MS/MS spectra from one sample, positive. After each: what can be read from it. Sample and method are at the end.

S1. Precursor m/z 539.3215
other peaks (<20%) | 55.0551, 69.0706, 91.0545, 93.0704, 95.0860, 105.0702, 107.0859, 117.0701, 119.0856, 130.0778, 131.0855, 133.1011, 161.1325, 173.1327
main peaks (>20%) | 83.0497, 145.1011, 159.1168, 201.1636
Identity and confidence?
The ion is C29H47O9+. Likely class: Prenol lipids. CE 27.5.

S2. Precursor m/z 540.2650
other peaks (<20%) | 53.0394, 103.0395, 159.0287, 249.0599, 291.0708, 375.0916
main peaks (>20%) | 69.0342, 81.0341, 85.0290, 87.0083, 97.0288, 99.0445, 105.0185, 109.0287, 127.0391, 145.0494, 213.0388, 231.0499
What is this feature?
Likely formula C23H38O13 ([M+NH4]+, ion C23H42NO13+). CE 27.5.

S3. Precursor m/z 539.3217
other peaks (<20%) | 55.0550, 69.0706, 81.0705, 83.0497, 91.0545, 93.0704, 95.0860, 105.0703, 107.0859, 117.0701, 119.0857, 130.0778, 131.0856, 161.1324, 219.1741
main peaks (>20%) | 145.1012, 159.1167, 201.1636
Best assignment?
Main product ions: 201.1636 C15H21+, 159.1167 C12H15+, 145.1012 C11H13+, 117.0701 C9H9+, 105.0703 C8H9+, 83.0497 C5H7O+. The ion is C29H47O9+. Likely class: Prenol lipids. CE 27.5.

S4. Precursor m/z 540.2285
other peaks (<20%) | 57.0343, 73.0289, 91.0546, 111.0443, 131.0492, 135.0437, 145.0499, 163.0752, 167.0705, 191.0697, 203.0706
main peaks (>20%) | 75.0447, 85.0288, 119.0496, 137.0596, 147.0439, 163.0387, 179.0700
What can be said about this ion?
Likely formula C22H34O14 ([M+NH4]+, ion C22H38NO14+). CE 27.5.

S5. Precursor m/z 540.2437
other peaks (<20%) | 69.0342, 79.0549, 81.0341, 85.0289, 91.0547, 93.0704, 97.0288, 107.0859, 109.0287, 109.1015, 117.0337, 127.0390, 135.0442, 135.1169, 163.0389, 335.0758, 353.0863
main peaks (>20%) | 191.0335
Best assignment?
Fragment formulas: 353.0863 C16H17O9+, 335.0758 C16H15O8+, 191.0335 C10H7O4+, 97.0288 C5H5O2+. Likely formula C26H34O11 ([M+NH4]+, ion C26H38NO11+). CE 27.5.

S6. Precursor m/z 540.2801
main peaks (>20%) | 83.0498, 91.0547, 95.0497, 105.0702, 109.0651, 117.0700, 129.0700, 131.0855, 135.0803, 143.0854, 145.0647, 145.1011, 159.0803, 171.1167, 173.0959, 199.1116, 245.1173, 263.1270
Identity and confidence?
Likely formula C27H38O10 ([M+NH4]+, ion C27H42NO10+). CE 27.5.

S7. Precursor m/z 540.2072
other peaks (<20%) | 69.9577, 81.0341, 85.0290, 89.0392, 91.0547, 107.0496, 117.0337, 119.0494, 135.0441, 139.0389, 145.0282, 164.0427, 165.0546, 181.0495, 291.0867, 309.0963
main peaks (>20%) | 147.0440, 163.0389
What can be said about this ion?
Main product ions: 163.0389 C9H7O3+, 147.0440 C9H7O2+, 135.0441 C8H7O2+, 119.0494 C8H7O+. Likely formula C25H30O12 ([M+NH4]+, ion C25H34NO12+). Likely class: Cinnamic acids and derivatives. CE 27.5.

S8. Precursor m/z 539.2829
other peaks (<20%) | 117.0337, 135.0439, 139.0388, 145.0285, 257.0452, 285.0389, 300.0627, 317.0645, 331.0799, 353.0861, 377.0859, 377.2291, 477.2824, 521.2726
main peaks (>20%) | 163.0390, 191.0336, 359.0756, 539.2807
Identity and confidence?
Likely formula C26H44O10 ([M+Na]+, ion C26H44NaO10+). CE 27.5.

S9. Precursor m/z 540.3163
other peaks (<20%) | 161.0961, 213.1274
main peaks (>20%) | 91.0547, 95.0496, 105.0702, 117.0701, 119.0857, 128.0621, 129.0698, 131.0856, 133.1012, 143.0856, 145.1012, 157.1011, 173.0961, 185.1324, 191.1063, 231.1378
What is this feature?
Likely formula C28H42O9 ([M+NH4]+, ion C28H46NO9+). CE 27.5.

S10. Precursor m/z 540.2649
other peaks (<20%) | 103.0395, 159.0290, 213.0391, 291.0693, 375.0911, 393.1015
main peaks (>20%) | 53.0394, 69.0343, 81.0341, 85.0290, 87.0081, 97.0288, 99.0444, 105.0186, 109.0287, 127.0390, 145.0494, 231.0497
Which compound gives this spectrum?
Likely formula C23H38O13 ([M+NH4]+, ion C23H42NO13+). CE 27.5.

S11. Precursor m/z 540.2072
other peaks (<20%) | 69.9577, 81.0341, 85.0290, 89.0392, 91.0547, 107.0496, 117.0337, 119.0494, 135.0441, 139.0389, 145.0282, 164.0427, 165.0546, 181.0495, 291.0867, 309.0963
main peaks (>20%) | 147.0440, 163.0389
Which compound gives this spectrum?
Fragment formulas: 163.0389 C9H7O3+, 147.0440 C9H7O2+, 135.0441 C8H7O2+, 119.0494 C8H7O+. Likely formula C25H30O12 ([M+NH4]+, ion C25H34NO12+). Likely class: Cinnamic acids and derivatives. CE 27.5.

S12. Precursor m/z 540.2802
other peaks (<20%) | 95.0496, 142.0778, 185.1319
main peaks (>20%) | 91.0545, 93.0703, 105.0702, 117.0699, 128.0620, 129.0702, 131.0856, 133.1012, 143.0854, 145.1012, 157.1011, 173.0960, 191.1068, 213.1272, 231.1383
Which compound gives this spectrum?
Likely formula C27H38O10 ([M+NH4]+, ion C27H42NO10+). CE 27.5.
